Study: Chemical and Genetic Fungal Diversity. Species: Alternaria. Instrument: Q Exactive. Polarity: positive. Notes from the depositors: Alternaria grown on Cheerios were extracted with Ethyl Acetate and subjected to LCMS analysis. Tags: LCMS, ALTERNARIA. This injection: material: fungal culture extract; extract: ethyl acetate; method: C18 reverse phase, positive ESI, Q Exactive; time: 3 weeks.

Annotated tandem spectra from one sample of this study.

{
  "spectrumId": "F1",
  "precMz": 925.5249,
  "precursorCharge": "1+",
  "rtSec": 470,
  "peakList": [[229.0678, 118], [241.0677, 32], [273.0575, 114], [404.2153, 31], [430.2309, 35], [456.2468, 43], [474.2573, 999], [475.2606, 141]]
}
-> Unassigned.

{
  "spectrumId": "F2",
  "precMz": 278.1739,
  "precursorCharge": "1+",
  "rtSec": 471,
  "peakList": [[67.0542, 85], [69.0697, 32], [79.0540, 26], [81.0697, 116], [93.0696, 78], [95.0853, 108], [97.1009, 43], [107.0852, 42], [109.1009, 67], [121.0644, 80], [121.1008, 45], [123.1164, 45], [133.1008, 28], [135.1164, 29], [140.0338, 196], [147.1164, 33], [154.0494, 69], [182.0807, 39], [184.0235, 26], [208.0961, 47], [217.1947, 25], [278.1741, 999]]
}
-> Likely formula C16H23NO3 ([M+H]+, ion C16H24NO3+).
Structure candidates for C16H23NO3 [M+H]+, most likely first: 0.17 Cordypyridone B, C=CC1(C)CC(C)CC(C)C1c1c(O)ccn(O)c1=O | 0.08 CC1CC(C)C2c3c(ccn(O)c3=O)OC(C)C2(C)C1 | 0.04 Asperpyridone A, COn1ccc2c(c1=O)C1C(C)CC(C)CC1C(C)O2 | 0.04 Hypocrellutin A, CC1CC(C)C2c3c(ccn(O)c3=O)OC(C)(C1)C2C | 0.03 Methyl pyridoxatin, C=CC1CC(C)CC(C)C1c1c(O)ccn(OC)c1=O | 0.64 not listed
Assigned peaks: 67.0542 = C5H7+ | 69.0697 = C5H9+ | 79.0540 = C6H7+ | 81.0697 = C6H9+ | 93.0696 = C7H9+ | 95.0853 = C7H11+ | 97.1009 = C7H13+ | 107.0852 = C8H11+ | 109.1009 = C8H13+ | 121.0644 = C8H9O+ | 123.1164 = C9H15+ | 133.1008 = C10H13+ | 135.1164 = C10H15+ | 140.0338 = C6H6NO3+ | 147.1164 = C11H15+ | 154.0494 = C7H8NO3+ | 182.0807 = C9H12NO3+ (C7H12 lost) | 208.0961 = C11H14NO3+ (C5H10 lost) | 278.1741 = C16H24NO3+ (precursor)

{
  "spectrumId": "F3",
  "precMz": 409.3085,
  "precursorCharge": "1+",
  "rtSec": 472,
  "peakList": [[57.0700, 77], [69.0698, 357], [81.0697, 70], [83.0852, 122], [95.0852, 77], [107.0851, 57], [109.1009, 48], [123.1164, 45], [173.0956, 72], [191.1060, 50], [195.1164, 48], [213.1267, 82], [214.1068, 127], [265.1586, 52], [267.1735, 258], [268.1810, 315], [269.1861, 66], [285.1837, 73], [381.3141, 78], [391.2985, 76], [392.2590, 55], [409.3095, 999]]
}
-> Best ion formula, uncertain: C28H41O2+. Class: Steroids and steroid derivatives.
Assigned peaks: 57.0700 = C4H9+ | 69.0698 = C5H9+ | 81.0697 = C6H9+ | 83.0852 = C6H11+ | 95.0852 = C7H11+ | 107.0851 = C8H11+ | 109.1009 = C8H13+ | 123.1164 = C9H15+ | 173.0956 = C12H13O+ | 191.1060 = C12H15O2+ | 195.1164 = C15H15+ | 213.1267 = C15H17O+ | 265.1586 = C19H21O+ | 267.1735 = C19H23O+ | 268.1810 = C19H24O+• | 285.1837 = C19H25O2+ | 381.3141 = C27H41O+ (CO lost) | 391.2985 = C28H39O+ (H2O lost) | 409.3095 = C28H41O2+ (precursor)

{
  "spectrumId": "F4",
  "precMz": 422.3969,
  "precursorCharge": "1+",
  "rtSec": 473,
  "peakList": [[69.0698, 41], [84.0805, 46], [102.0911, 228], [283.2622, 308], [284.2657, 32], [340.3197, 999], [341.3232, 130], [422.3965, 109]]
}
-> The ion is C27H52NO2+.
Assigned peaks: 69.0698 = C5H9+ | 84.0805 = C5H10N+ | 102.0911 = C5H12NO+ | 283.2622 = C18H35O2+ | 340.3197 = C21H42NO2+ (C6H10 lost) | 422.3965 = C27H52NO2+ (precursor)

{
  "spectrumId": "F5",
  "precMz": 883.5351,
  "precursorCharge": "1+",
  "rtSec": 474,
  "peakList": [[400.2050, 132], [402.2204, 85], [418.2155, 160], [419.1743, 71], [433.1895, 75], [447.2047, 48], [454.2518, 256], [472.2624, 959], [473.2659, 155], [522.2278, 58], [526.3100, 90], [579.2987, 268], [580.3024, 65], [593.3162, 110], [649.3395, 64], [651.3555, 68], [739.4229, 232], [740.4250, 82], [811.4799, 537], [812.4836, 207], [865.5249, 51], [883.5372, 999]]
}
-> No annotation.

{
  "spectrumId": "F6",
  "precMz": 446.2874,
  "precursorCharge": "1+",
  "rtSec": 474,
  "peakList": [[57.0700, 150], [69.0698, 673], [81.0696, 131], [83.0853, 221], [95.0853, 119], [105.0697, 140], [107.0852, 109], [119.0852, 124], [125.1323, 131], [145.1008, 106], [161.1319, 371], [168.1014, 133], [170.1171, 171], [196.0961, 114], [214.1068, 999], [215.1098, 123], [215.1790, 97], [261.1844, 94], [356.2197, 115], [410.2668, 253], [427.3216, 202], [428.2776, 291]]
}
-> Likely formula C26H39NO5 ([M+H]+, ion C26H40NO5+).
Assigned peaks: 57.0700 = C4H9+ | 69.0698 = C5H9+ | 81.0696 = C6H9+ | 83.0853 = C6H11+ | 95.0853 = C7H11+ | 105.0697 = C8H9+ | 107.0852 = C8H11+ | 119.0852 = C9H11+ | 125.1323 = C9H17+ | 145.1008 = C11H13+ | 161.1319 = C12H17+ | 168.1014 = C9H14NO2+ | 170.1171 = C9H16NO2+ | 196.0961 = C10H14NO3+ | 214.1068 = C10H16NO4+ | 215.1790 = C16H23+ | 261.1844 = C17H25O2+ | 410.2668 = C26H36NO3+ (2 H2O lost) | 428.2776 = C26H38NO4+ (H2O lost)

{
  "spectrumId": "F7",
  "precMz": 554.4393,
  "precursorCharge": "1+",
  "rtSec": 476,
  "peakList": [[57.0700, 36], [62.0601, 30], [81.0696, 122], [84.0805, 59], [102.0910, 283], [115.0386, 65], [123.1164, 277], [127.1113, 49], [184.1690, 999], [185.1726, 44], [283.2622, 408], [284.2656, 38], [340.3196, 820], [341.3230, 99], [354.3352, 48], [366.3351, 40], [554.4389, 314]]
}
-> The ion is C32H60NO6+.
Assigned peaks: 81.0696 = C6H9+ | 84.0805 = C5H10N+ | 102.0910 = C5H12NO+ | 115.0386 = C5H7O3+ | 123.1164 = C9H15+ | 127.1113 = C8H15O+ | 184.1690 = C11H22NO+ | 283.2622 = C18H35O2+ | 340.3196 = C21H42NO2+ | 354.3352 = C22H44NO2+ | 554.4389 = C32H60NO6+ (precursor)

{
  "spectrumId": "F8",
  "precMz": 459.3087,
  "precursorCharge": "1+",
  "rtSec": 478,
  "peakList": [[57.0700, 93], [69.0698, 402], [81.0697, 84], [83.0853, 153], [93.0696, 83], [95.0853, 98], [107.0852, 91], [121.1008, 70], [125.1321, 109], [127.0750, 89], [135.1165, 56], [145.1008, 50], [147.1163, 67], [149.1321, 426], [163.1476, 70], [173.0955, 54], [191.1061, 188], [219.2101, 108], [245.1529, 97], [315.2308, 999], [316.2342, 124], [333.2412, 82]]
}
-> The ion is C28H43O5+.
Assigned peaks: 57.0700 = C4H9+ | 69.0698 = C5H9+ | 81.0697 = C6H9+ | 83.0853 = C6H11+ | 93.0696 = C7H9+ | 95.0853 = C7H11+ | 107.0852 = C8H11+ | 125.1321 = C9H17+ | 127.0750 = C7H11O2+ | 135.1165 = C10H15+ | 145.1008 = C11H13+ | 147.1163 = C11H15+ | 149.1321 = C11H17+ | 163.1476 = C12H19+ | 173.0955 = C12H13O+ | 191.1061 = C12H15O2+ | 219.2101 = C16H27+ | 245.1529 = C16H21O2+ | 315.2308 = C21H31O2+ | 333.2412 = C21H33O3+

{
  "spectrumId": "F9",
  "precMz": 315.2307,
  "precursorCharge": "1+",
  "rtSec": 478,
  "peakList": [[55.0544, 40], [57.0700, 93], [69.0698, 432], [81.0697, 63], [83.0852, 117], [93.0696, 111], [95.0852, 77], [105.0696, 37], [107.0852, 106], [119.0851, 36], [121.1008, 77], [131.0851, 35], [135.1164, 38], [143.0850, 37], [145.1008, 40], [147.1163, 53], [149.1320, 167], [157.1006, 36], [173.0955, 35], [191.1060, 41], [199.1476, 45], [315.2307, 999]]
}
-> The ion is C21H31O2+.
Assigned peaks: 55.0544 = C4H7+ | 57.0700 = C4H9+ | 69.0698 = C5H9+ | 81.0697 = C6H9+ | 83.0852 = C6H11+ | 93.0696 = C7H9+ | 95.0852 = C7H11+ | 105.0696 = C8H9+ | 107.0852 = C8H11+ | 119.0851 = C9H11+ | 131.0851 = C10H11+ | 135.1164 = C10H15+ | 143.0850 = C11H11+ | 145.1008 = C11H13+ | 147.1163 = C11H15+ | 149.1320 = C11H17+ | 157.1006 = C12H13+ | 173.0955 = C12H13O+ | 191.1060 = C12H15O2+ | 199.1476 = C15H19+ | 315.2307 = C21H31O2+ (precursor)

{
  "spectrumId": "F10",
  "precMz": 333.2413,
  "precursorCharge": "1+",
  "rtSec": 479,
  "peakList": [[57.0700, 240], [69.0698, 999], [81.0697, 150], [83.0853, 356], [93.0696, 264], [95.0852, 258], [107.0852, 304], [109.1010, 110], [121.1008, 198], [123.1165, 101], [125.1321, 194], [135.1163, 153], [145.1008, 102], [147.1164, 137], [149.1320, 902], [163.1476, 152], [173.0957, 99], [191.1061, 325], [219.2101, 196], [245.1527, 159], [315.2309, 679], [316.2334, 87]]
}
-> Likely formula C21H32O3 ([M+H]+, ion C21H33O3+).
Structure candidates for C21H32O3 [M+H]+, most likely first: 0.33 Demethylincisterol A3, CC(C)C(C)C=CC(C)C1CCC2C3=CC(=O)OC3(O)CCC21C | 0.12 Camphosterol A, CC(C=CC(C)C1CCC2C3=CC(=O)OC3CCC21C)C(C)CO | 0.05 Fusariumin C, CCC(C)C(C)C=CC(C)C1CCC2=C(C(=O)O)C(=O)CCC21C | 0.05 Fusosteride A, CC(C)C(C)C=CC(C)C1CCC2=C(CC(=O)O)C(=O)CCC21C | 0.45 not listed
Assigned peaks: 57.0700 = C4H9+ | 69.0698 = C5H9+ | 81.0697 = C6H9+ | 83.0853 = C6H11+ | 93.0696 = C7H9+ | 95.0852 = C7H11+ | 107.0852 = C8H11+ | 109.1010 = C8H13+ | 123.1165 = C9H15+ | 125.1321 = C9H17+ | 135.1163 = C10H15+ | 145.1008 = C11H13+ | 147.1164 = C11H15+ | 149.1320 = C11H17+ | 163.1476 = C12H19+ | 173.0957 = C12H13O+ | 191.1061 = C12H15O2+ | 219.2101 = C16H27+ | 245.1527 = C16H21O2+ (C5H12O lost) | 315.2309 = C21H31O2+ (H2O lost)

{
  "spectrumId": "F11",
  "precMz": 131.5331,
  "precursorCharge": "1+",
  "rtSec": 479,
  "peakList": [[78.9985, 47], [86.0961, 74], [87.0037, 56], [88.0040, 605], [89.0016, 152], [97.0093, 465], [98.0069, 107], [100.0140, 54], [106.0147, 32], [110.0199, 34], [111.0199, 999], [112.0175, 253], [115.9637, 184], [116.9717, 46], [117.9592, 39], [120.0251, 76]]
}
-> No confident match or formula.

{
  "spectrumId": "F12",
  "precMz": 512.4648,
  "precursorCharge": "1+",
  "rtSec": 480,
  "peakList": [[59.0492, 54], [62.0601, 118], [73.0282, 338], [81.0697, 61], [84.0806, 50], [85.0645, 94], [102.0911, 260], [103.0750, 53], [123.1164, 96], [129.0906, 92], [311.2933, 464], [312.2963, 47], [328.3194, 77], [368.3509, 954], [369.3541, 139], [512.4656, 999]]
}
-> The ion is C31H62NO4+. Class: Fatty Acyls.
Assigned peaks: 59.0492 = C3H7O+ | 62.0601 = C2H8NO+ | 73.0282 = C3H5O2+ | 81.0697 = C6H9+ | 84.0806 = C5H10N+ | 85.0645 = C5H9O+ | 102.0911 = C5H12NO+ | 103.0750 = C5H11O2+ | 123.1164 = C9H15+ | 129.0906 = C7H13O2+ | 311.2933 = C20H39O2+ | 328.3194 = C20H42NO2+ | 368.3509 = C23H46NO2+ | 512.4656 = C31H62NO4+ (precursor)

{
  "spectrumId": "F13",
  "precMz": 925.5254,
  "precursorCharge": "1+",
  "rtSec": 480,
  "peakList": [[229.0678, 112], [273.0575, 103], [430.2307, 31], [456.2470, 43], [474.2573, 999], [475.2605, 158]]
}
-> No annotation.

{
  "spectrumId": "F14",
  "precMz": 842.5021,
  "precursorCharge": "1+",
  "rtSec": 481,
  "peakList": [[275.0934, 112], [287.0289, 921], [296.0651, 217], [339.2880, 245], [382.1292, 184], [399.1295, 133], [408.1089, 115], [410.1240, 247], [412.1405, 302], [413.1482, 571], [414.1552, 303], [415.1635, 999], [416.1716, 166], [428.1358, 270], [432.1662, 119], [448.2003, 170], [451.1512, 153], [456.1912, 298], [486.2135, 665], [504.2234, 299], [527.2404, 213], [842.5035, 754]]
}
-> Unassigned.

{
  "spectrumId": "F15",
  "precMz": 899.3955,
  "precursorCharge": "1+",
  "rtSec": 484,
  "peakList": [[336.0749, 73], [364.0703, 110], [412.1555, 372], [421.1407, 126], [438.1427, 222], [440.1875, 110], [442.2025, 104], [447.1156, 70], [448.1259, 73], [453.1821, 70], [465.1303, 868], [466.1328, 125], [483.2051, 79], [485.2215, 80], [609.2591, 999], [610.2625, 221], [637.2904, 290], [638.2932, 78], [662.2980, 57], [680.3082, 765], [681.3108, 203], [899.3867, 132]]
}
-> No annotation.

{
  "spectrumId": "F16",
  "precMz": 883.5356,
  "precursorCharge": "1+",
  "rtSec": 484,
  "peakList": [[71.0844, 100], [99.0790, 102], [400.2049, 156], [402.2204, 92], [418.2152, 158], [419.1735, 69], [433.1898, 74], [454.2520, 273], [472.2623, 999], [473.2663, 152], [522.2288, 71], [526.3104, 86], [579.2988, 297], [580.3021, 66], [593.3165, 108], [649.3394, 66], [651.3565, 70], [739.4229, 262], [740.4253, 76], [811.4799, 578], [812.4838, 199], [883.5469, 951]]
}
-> Not annotated.

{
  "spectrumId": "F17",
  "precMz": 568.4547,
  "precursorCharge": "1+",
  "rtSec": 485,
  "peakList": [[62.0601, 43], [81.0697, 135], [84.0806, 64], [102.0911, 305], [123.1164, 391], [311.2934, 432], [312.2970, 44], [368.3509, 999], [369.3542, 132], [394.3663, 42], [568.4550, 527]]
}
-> Likely formula C33H61NO6 ([M+H]+, ion C33H62NO6+).
Structure candidates for C33H61NO6 [M+H]+, most likely first: 0.22 CCCCCCCCCCCCCCCCCC(=O)OCCN1C(C)(C)CC(OC(=O)CCC(=O)O)CC1(C)C (in silico) | 0.78 not listed
Assigned peaks: 62.0601 = C2H8NO+ | 81.0697 = C6H9+ | 84.0806 = C5H10N+ | 102.0911 = C5H12NO+ | 123.1164 = C9H15+ | 311.2934 = C20H39O2+ | 368.3509 = C23H46NO2+ | 394.3663 = C25H48NO2+ | 568.4550 = C33H62NO6+ (precursor)

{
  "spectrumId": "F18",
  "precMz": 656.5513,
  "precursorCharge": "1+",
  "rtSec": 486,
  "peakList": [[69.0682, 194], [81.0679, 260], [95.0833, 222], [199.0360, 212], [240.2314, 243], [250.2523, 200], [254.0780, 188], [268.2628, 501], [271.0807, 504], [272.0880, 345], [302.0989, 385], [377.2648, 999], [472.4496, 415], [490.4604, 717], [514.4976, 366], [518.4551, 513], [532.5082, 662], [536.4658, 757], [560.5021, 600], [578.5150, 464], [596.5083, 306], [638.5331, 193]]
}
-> Unassigned.

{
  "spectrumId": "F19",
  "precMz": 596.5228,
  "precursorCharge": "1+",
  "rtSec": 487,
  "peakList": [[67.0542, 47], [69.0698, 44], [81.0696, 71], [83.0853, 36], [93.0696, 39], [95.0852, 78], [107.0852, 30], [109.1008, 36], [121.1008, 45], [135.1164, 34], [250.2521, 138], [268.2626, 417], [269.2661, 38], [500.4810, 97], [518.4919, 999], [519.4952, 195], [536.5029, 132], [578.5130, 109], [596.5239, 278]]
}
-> The ion is C36H70NO5+.
Assigned peaks: 67.0542 = C5H7+ | 69.0698 = C5H9+ | 81.0696 = C6H9+ | 95.0852 = C7H11+ | 250.2521 = C17H32N+ | 268.2626 = C17H34NO+ | 500.4810 = C34H62NO+ (C2H8O4 lost) | 518.4919 = C34H64NO2+ (C2H6O3 lost) | 536.5029 = C34H66NO3+ (C2H4O2 lost) | 578.5130 = C36H68NO4+ (H2O lost) | 596.5239 = C36H70NO5+ (precursor)

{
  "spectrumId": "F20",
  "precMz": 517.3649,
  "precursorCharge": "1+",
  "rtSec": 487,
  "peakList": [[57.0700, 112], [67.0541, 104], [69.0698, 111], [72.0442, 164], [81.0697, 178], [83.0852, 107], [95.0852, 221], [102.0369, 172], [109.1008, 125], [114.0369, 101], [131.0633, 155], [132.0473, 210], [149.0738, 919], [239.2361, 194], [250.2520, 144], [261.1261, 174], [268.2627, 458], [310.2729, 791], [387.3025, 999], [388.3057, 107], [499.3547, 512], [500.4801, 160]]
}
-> Likely formula C27H52N2O5S ([M+H]+, ion C27H53N2O5S+). Class: Fatty Acyls.
Structure candidates for C27H52N2O5S [M+H]+, most likely first: 0.14 CCCCCCCCCCCCCCCC(=O)SCCNC(=O)CCNC(=O)C(O)C(C)(C)CO (in silico) | 0.03 CC(C)CCCCCCCCCCCCC(=O)SCCNC(=O)CCNC(=O)C(O)C(C)(C)CO (in silico) | 0.83 not listed
Assigned peaks: 57.0700 = C4H9+ | 67.0541 = C5H7+ | 69.0698 = C5H9+ | 72.0442 = C3H6NO+ | 81.0697 = C6H9+ | 83.0852 = C6H11+ | 95.0852 = C7H11+ | 102.0369 = C4H8NS+ | 109.1008 = C8H13+ | 114.0369 = C5H8NS+ | 131.0633 = C5H11N2S+ | 132.0473 = C5H10NOS+ | 149.0738 = C5H13N2OS+ | 239.2361 = C16H31O+ | 250.2520 = C17H32N+ | 268.2627 = C17H34NO+ | 310.2729 = C19H36NO2+ | 387.3025 = C21H43N2O2S+ | 499.3547 = C27H51N2O4S+ (H2O lost)

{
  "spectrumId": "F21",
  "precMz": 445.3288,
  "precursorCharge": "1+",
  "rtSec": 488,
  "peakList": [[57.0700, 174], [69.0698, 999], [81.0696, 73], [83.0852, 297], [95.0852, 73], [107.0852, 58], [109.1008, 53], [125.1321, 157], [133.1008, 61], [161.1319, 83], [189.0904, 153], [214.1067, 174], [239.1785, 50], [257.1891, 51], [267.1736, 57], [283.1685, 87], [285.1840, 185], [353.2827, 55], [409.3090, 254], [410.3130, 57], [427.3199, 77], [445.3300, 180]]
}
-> Likely formula C28H44O4 ([M+H]+, ion C28H45O4+).
Structure candidates for C28H44O4 [M+H]+, most likely first: 0.32 3beta,5alpha,9alpha-trihydroxyergosta-7,22-dien-6-one, CC(C)C(C)C=CC(C)C1CCC2C3=CC(=O)C4(O)CC(O)CCC4(C)C3(O)CCC21C | 0.07 CC(C)C(C)C=CC(C)C1CCC2C1(C)CCC1C23OOC2(C=C3O)CC(O)CCC12C | 0.04 5,9-Epidioxy-3-hydroxyergost-7-en-6-one, CC(C)C(C)CCC(C)C1CCC2C3=CC(=O)C45CC(O)CCC4(C)C3(CCC21C)OO5 | 0.03 CC(C)C(C)C=CC(C)C1CCC2C1(C)CCC1C23OOC2(CC(O)CCC12C)C1OC13 | 0.54 not listed
Assigned peaks: 57.0700 = C4H9+ | 69.0698 = C5H9+ | 81.0696 = C6H9+ | 83.0852 = C6H11+ | 95.0852 = C7H11+ | 107.0852 = C8H11+ | 109.1008 = C8H13+ | 125.1321 = C9H17+ | 133.1008 = C10H13+ | 161.1319 = C12H17+ | 189.0904 = C12H13O2+ | 239.1785 = C18H23+ | 257.1891 = C18H25O+ | 285.1840 = C19H25O2+ | 353.2827 = C25H37O+ (C3H8O3 lost) | 409.3090 = C28H41O2+ (2 H2O lost) | 427.3199 = C28H43O3+ (H2O lost) | 445.3300 = C28H45O4+ (precursor)

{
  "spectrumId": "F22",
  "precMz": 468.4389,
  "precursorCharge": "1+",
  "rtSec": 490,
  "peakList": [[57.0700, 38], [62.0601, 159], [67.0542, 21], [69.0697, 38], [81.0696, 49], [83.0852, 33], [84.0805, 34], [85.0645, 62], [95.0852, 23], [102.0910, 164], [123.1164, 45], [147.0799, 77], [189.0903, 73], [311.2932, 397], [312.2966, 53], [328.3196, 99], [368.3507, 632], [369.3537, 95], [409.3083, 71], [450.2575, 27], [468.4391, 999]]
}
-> Likely formula C29H57NO3 ([M+H]+, ion C29H58NO3+).
Structure candidates for C29H57NO3 [M+H]+, most likely first: 0.49 CCCCCCCCCCCCCCCCCC(=O)OCCN1C(C)(C)CC(O)CC1(C)C | 0.51 not listed
Assigned peaks: 57.0700 = C4H9+ | 62.0601 = C2H8NO+ | 69.0697 = C5H9+ | 81.0696 = C6H9+ | 83.0852 = C6H11+ | 84.0805 = C5H10N+ | 85.0645 = C5H9O+ | 102.0910 = C5H12NO+ | 123.1164 = C9H15+ | 147.0799 = C10H11O+ | 311.2932 = C20H39O2+ | 328.3196 = C20H42NO2+ | 368.3507 = C23H46NO2+ | 468.4391 = C29H58NO3+ (precursor)

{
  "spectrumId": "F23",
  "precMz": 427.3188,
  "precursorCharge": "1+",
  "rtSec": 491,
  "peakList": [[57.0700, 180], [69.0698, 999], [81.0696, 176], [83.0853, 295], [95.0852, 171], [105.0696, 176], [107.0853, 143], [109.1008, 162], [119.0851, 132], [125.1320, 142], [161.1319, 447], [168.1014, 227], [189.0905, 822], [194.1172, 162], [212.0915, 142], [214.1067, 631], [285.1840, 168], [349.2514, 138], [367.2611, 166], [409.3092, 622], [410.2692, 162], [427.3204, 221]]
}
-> The ion is C28H43O3+.
Structure candidates, most likely first: 0.07 5,8-Epidioxyergosta-6,9(11),22-trien-3-ol, CC(C)C(C)C=CC(C)C1CCC2C34C=CC5(CC(O)CCC5(C)C3=CCC12C)OO4 as [M+H]+ | 0.04 3beta,5alpha,9alpha-trihydroxyergosta-7,22-dien-6-one, CC(C)C(C)C=CC(C)C1CCC2C3=CC(=O)C4(O)CC(O)CCC4(C)C3(O)CCC21C as [M+H-H2O]+ | 0.89 not listed
Assigned peaks: 57.0700 = C4H9+ | 69.0698 = C5H9+ | 81.0696 = C6H9+ | 83.0853 = C6H11+ | 95.0852 = C7H11+ | 105.0696 = C8H9+ | 107.0853 = C8H11+ | 109.1008 = C8H13+ | 119.0851 = C9H11+ | 125.1320 = C9H17+ | 161.1319 = C12H17+ | 189.0905 = C12H13O2+ | 285.1840 = C19H25O2+ | 349.2514 = C25H33O+ (C3H10O2 lost) | 367.2611 = C25H35O2+ (C3H8O lost) | 409.3092 = C28H41O2+ (H2O lost) | 427.3204 = C28H43O3+ (precursor)

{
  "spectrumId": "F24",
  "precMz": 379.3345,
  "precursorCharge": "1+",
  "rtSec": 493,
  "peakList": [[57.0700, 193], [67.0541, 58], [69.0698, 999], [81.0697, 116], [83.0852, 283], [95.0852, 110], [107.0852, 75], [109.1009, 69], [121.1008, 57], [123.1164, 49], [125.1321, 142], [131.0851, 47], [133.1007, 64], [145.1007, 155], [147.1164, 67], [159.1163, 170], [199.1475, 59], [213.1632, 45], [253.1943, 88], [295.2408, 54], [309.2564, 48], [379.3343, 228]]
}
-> The ion is C28H43+. Class: Steroids and steroid derivatives.
Structure candidates, most likely first: 0.26 Ergosterol, CC(C)C(C)C=CC(C)C1CCC2C3=CC=C4CC(O)CCC4(C)C3CCC21C as [M+H-H2O]+ | 0.08 CC(C)C(C)C=CC(C)C1CCC2C3C(O)C=C4CC(O)CCC4(C)C3CCC12C as [M+H-2H2O]+ | 0.04 CC1=C(C=CC2=CCCC3(C)C2CCC3C(C)C=CC(C)C(C)C)CC(O)CC1 as [M+H-H2O]+ | 0.03 ergosta-7,22-diene-3beta,6beta-diol, CC(C)C(C)C=CC(C)C1CCC2C3=CC(O)C4CC(O)CCC4(C)C3CCC21C as [M+H-2H2O]+ | 0.59 not listed
Assigned peaks: 57.0700 = C4H9+ | 67.0541 = C5H7+ | 69.0698 = C5H9+ | 81.0697 = C6H9+ | 83.0852 = C6H11+ | 95.0852 = C7H11+ | 107.0852 = C8H11+ | 109.1009 = C8H13+ | 123.1164 = C9H15+ | 125.1321 = C9H17+ | 131.0851 = C10H11+ | 133.1007 = C10H13+ | 145.1007 = C11H13+ | 147.1164 = C11H15+ | 159.1163 = C12H15+ | 199.1475 = C15H19+ | 213.1632 = C16H21+ | 253.1943 = C19H25+ | 295.2408 = C22H31+ (C6H12 lost) | 309.2564 = C23H33+ (C5H10 lost) | 379.3343 = C28H43+ (precursor)

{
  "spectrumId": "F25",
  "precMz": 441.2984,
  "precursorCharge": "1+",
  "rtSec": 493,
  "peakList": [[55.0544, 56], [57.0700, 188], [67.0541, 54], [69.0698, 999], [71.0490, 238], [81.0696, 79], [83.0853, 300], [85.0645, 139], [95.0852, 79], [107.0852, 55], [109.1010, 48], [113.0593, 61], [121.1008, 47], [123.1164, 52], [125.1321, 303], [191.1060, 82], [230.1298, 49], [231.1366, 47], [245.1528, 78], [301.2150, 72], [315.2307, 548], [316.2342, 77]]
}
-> The ion is C28H41O4+.
Assigned peaks: 55.0544 = C4H7+ | 57.0700 = C4H9+ | 67.0541 = C5H7+ | 69.0698 = C5H9+ | 71.0490 = C4H7O+ | 81.0696 = C6H9+ | 83.0853 = C6H11+ | 85.0645 = C5H9O+ | 95.0852 = C7H11+ | 107.0852 = C8H11+ | 109.1010 = C8H13+ | 113.0593 = C6H9O2+ | 123.1164 = C9H15+ | 125.1321 = C9H17+ | 191.1060 = C12H15O2+ | 231.1366 = C15H19O2+ | 245.1528 = C16H21O2+ | 301.2150 = C20H29O2+ | 315.2307 = C21H31O2+
